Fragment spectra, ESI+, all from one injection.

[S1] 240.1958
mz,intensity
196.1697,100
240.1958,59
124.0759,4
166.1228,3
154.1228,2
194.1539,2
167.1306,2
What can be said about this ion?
The ion is C14H26NO2+. (p = 0.98). Collision energy 27.5.
Peaks:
  124.0759 C7H10NO+
  196.1697 C12H22NO+ (C2H4O lost)
  240.1958 precursor

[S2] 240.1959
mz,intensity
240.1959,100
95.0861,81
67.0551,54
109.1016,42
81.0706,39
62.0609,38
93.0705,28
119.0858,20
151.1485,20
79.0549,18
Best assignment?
Lipid: NAE 12:2 (C14H25NO2, [M+H]+). Collision energy 27.5.
Peaks:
  62.0609 C2H8NO+
  67.0551 C5H7+
  79.0549 C6H7+
  81.0706 C6H9+
  93.0705 C7H9+
  95.0861 C7H11+
  109.1016 C8H13+
  119.0858 C9H11+
  151.1485 C11H19+ (C3H7NO2 lost)
  240.1959 precursor

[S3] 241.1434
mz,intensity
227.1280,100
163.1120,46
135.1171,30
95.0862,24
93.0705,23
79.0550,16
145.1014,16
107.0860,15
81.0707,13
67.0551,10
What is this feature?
Ion C13H21O4+, likely [M+H]+ of C13H20O4; structure open. (p = 0.98). Collision energy 27.5.
Peaks:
  67.0551 C5H7+
  79.0550 C6H7+
  81.0707 C6H9+
  93.0705 C7H9+
  95.0862 C7H11+
  107.0860 C8H11+
  135.1171 C10H15+
  145.1014 C11H13+ (C2H8O4 lost)
  163.1120 C11H15O+ (C2H6O3 lost)
  227.1280 C12H19O4+ (CH2 lost)

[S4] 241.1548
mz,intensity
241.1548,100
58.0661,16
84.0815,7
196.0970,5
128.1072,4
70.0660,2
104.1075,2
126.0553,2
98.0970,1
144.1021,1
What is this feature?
The ion is C12H21N2O3+. (p = 1.00). Collision energy 27.5.
Peaks:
  58.0661 C3H8N+
  70.0660 C4H8N+
  84.0815 C5H10N+
  98.0970 C6H12N+
  104.1075 C5H14NO+
  126.0553 C6H8NO2+
  128.1072 C7H14NO+
  144.1021 C7H14NO2+ (C5H7NO lost)
  196.0970 C10H14NO3+ (C2H7N lost)
  241.1548 precursor
Structure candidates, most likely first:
  N,N-dimethyl-prolyl-proline, C[N+]1(C)CCCC1C(=O)N1CCCC1C(=O)O as [M]+: 30%
  CN(C)CCC=CC(=O)N1CCCC1C(=O)O as [M+H]+ (in silico): 3%
  none of these: 67%

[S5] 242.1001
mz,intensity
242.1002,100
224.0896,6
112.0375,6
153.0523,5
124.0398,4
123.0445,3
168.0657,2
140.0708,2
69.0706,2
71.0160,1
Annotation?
Best structure, with high confidence: pantothenic acid, CC(C)(CO)C(O)C(=O)NCCC(=O)O (C9H17NO5, [M+Na]+). (p = 0.91). Collision energy 27.5.
Peaks:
  69.0706 C5H9+
  112.0375 C3H7NNaO2+
  123.0445 C7H7O2+
  124.0398 C6H6NO2+
  140.0708 C7H10NO2+
  153.0523 C6H10NaO3+ (C3H7NO2 lost)
  168.0657 C8H10NO3+ (CH7NaO2 lost)
  224.0896 C9H15NNaO4+ (H2O lost)
  242.1002 precursor
Structure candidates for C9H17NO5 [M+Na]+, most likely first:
  pantothenic acid, CC(C)(CO)C(O)C(=O)NCCC(=O)O: 91%
  none of these: 9%

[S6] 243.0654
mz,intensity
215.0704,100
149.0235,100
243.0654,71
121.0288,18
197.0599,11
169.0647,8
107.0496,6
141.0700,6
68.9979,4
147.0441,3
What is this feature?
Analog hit: Pelargonidin | Oc1ccc(-c2[o+]c3cc(O)cc(O)c3cc2O)cc1 | [M]+ | delta -27.9949 | -CO. That gives C14H11O4+. The formula is firmer than the structure. Collision energy 27.5.
Peaks:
  121.0288 C7H5O2+
  141.0700 C11H9+
  149.0235 C8H5O3+ (C6H6O lost)
  169.0647 C12H9O+ (C2H2O3 lost)
  197.0599 C13H9O2+ (CH2O2 lost)
  215.0704 C13H11O3+ (CO lost)
  243.0654 precursor

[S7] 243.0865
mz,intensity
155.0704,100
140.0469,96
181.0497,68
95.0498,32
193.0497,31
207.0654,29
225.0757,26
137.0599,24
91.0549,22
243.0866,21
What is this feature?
Ion C11H15O6+, likely [M+H]+ of C11H14O6; structure open. Likely class: Organooxygen compounds. (p = 0.96). Collision energy 27.5.
Peaks:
  91.0549 C7H7+
  95.0498 C6H7O+
  137.0599 C8H9O2+
  140.0469 C7H8O3+•
  155.0704 C8H11O3+ (C3H4O3 lost)
  181.0497 C9H9O4+ (C2H6O2 lost)
  193.0497 C10H9O4+ (CH6O2 lost)
  207.0654 C11H11O4+ (2 H2O lost)
  225.0757 C11H13O5+ (H2O lost)
  243.0866 precursor
Structure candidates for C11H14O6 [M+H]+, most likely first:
  2,3-dihydroxy-1-(4-hydroxy-3,5-dimethoxyphenyl)propan-1-one, COc1cc(C(=O)C(O)CO)cc(OC)c1O: 48%
  methyl 2-hydroxy-2-(4-hydroxy-3,5-dimethoxyphenyl)acetate, COC(=O)C(O)c1cc(OC)c(O)c(OC)c1: 4%
  none of these: 48%

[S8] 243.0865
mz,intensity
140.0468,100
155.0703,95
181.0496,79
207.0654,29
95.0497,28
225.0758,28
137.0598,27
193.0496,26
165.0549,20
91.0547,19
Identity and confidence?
Ion C11H15O6+, likely [M+H]+ of C11H14O6; structure open. (p = 0.97). Collision energy 27.5.
Peaks:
  91.0547 C7H7+
  95.0497 C6H7O+
  137.0598 C8H9O2+
  140.0468 C7H8O3+•
  155.0703 C8H11O3+ (C3H4O3 lost)
  165.0549 C9H9O3+ (C2H6O3 lost)
  181.0496 C9H9O4+ (C2H6O2 lost)
  193.0496 C10H9O4+ (CH6O2 lost)
  207.0654 C11H11O4+ (2 H2O lost)
  225.0758 C11H13O5+ (H2O lost)
Structure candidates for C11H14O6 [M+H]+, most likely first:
  2,3-dihydroxy-1-(4-hydroxy-3,5-dimethoxyphenyl)propan-1-one, COc1cc(C(=O)C(O)CO)cc(OC)c1O: 48%
  methyl 2-hydroxy-2-(4-hydroxy-3,5-dimethoxyphenyl)acetate, COC(=O)C(O)c1cc(OC)c(O)c(OC)c1: 4%
  none of these: 48%

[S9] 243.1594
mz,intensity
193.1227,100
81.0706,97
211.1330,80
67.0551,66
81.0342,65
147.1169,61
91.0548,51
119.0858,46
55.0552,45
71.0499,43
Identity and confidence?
Ion C13H23O4+, likely [M+H]+ of C13H22O4; structure open. (p = 0.92). Collision energy 27.5.
Peaks:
  55.0552 C4H7+
  67.0551 C5H7+
  71.0499 C4H7O+
  81.0342 C5H5O+
  81.0706 C6H9+
  91.0548 C7H7+
  119.0858 C9H11+
  147.1169 C11H15+ (C2H8O4 lost)
  193.1227 C12H17O2+ (CH6O2 lost)
  211.1330 C12H19O3+ (CH4O lost)

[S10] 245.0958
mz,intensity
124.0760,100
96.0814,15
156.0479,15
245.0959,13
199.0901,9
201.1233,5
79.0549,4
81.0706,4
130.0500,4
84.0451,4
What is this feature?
Ion C10H17N2O3S+, likely [M+H]+ of C10H16N2O3S; structure open. (p = 0.86). Collision energy 27.5.
Peaks:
  79.0549 C6H7+
  96.0814 C6H10N+
  124.0760 C7H10NO+
  156.0479 C7H10NOS+ (C3H7NO2 lost)
  199.0901 C9H15N2OS+ (CH2O2 lost)
  201.1233 C9H17N2O3+ (CS lost)
  245.0959 precursor
Structure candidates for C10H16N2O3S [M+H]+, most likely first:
  NC(CSC1CC(=O)N2CCCC12)C(=O)O (in silico): 16%
  CCC(C)(O)C(=CC#N)SCC(N)C(=O)O: 3%
  none of these: 81%

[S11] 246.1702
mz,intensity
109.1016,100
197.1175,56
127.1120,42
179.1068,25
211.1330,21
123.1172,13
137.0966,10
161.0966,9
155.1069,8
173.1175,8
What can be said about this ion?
The ion is C12H24NO4+. (p = 1.00). Collision energy 27.5.
Peaks:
  109.1016 C8H13+
  123.1172 C9H15+
  127.1120 C8H15O+
  137.0966 C9H13O+
  155.1069 C9H15O2+ (C3H9NO2 lost)
  161.0966 C11H13O+ (CH11NO3 lost)
  173.1175 C9H17O3+ (C3H7NO lost)
  179.1068 C11H15O2+ (CH9NO2 lost)
  197.1175 C11H17O3+ (CH7NO lost)
  211.1330 C12H19O3+ (H2O + NH3 lost)

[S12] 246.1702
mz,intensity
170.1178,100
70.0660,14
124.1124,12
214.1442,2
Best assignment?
The ion is C12H24NO4+. (p = 1.00). Collision energy 27.5.
Peaks:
  70.0660 C4H8N+
  124.1124 C8H14N+
  170.1178 C9H16NO2+ (C3H8O2 lost)

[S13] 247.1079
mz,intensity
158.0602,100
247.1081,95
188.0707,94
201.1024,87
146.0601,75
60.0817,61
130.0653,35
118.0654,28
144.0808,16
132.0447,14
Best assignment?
Ion C13H15N2O3+, likely [M+H]+ of C13H14N2O3; structure open. (p = 0.92). Collision energy 27.5.
Peaks:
  60.0817 C3H10N+
  118.0654 C8H8N+
  130.0653 C9H8N+
  132.0447 C8H6NO+
  144.0808 C10H10N+
  146.0601 C9H8NO+
  158.0602 C10H8NO+ (C3H7NO2 lost)
  188.0707 C11H10NO2+ (C2H5NO lost)
  201.1024 C12H13N2O+ (CH2O2 lost)
  247.1081 precursor

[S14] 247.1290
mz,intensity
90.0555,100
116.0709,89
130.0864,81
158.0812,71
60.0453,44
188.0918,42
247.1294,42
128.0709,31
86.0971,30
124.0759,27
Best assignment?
Ion C10H19N2O5+, likely [M+H]+ of C10H18N2O5; structure open. (p = 0.91). Collision energy 27.5.
Peaks:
  60.0453 C2H6NO+
  86.0971 C5H12N+
  90.0555 C3H8NO2+
  116.0709 C5H10NO2+
  124.0759 C7H10NO+
  128.0709 C6H10NO2+
  130.0864 C6H12NO2+
  158.0812 C7H12NO3+ (C3H7NO2 lost)
  188.0918 C8H14NO4+ (C2H5NO lost)
  247.1294 precursor

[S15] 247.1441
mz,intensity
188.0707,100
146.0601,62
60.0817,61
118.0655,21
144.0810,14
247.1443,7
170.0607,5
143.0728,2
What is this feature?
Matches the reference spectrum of Hypaphorine. Formula C14H18N2O2, ion [M+H]+, structure C[N+](C)(C)C(Cc1c[nH]c2ccccc12)C(=O)[O-]. Collision energy 27.5.
Peaks:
  60.0817 C3H10N+ protonated trimethylamine
  118.0655 C8H8N+
  144.0810 C10H10N+
  146.0601 C9H8NO+
  170.0607 C11H8NO+ (C3H11NO lost)
  188.0707 C11H10NO2+ (C3H9N lost)
  247.1443 precursor

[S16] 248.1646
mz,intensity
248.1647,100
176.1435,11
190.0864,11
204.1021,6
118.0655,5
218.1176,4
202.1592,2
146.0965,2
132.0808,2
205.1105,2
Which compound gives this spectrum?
Ion C15H22NO2+, likely [M+H]+ of C15H21NO2; structure open. (p = 0.94). Collision energy 27.5.
Peaks:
  118.0655 C8H8N+
  132.0808 C9H10N+
  146.0965 C10H12N+
  176.1435 C12H18N+ (C3H4O2 lost)
  190.0864 C11H12NO2+ (C4H10 lost)
  202.1592 C14H20N+ (CH2O2 lost)
  204.1021 C12H14NO2+ (C3H8 lost)
  205.1105 C12H15NO2+•
  218.1176 C13H16NO2+ (C2H6 lost)
  248.1647 precursor

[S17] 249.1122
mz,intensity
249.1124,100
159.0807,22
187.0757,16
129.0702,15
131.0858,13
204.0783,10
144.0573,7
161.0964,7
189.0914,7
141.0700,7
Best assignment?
The ion is C14H17O4+. (p = 1.00). Collision energy 27.5.
Peaks:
  129.0702 C10H9+
  131.0858 C10H11+
  141.0700 C11H9+
  144.0573 C10H8O+•
  159.0807 C11H11O+ (C3H6O3 lost)
  161.0964 C11H13O+ (C3H4O3 lost)
  187.0757 C12H11O2+ (C2H6O2 lost)
  189.0914 C12H13O2+ (C2H4O2 lost)
  204.0783 C12H12O3+•
  249.1124 precursor

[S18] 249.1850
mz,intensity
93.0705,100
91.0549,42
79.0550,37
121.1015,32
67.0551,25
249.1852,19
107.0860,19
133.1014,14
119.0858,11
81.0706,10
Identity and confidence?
The ion is C16H25O2+. (p = 1.00). Collision energy 27.5.
Peaks:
  67.0551 C5H7+
  79.0550 C6H7+
  81.0706 C6H9+
  91.0549 C7H7+
  93.0705 C7H9+
  107.0860 C8H11+
  119.0858 C9H11+
  121.1015 C9H13+
  133.1014 C10H13+
  249.1852 precursor

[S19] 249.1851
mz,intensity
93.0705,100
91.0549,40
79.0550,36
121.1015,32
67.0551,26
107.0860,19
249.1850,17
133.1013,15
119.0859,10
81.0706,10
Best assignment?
The ion is C16H25O2+. (p = 1.00). Collision energy 27.5.
Peaks:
  67.0551 C5H7+
  79.0550 C6H7+
  81.0706 C6H9+
  91.0549 C7H7+
  93.0705 C7H9+
  107.0860 C8H11+
  119.0859 C9H11+
  121.1015 C9H13+
  133.1013 C10H13+
  249.1850 precursor

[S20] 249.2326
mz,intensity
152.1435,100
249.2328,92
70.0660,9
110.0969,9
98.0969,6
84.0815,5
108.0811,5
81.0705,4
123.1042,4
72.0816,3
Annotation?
The ion is C16H29N2+. (p = 0.97). Collision energy 27.5.
Peaks:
  70.0660 C4H8N+
  84.0815 C5H10N+
  98.0969 C6H12N+
  108.0811 C7H10N+
  110.0969 C7H12N+
  152.1435 C10H18N+ (C6H11N lost)
  249.2328 precursor

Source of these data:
Study organism: Robinia pseudoacacia
MS platform: Q Exactive
Dataset: Reference metabolome of Robinia pseudoacacia, several tissues, redundant spectra removed
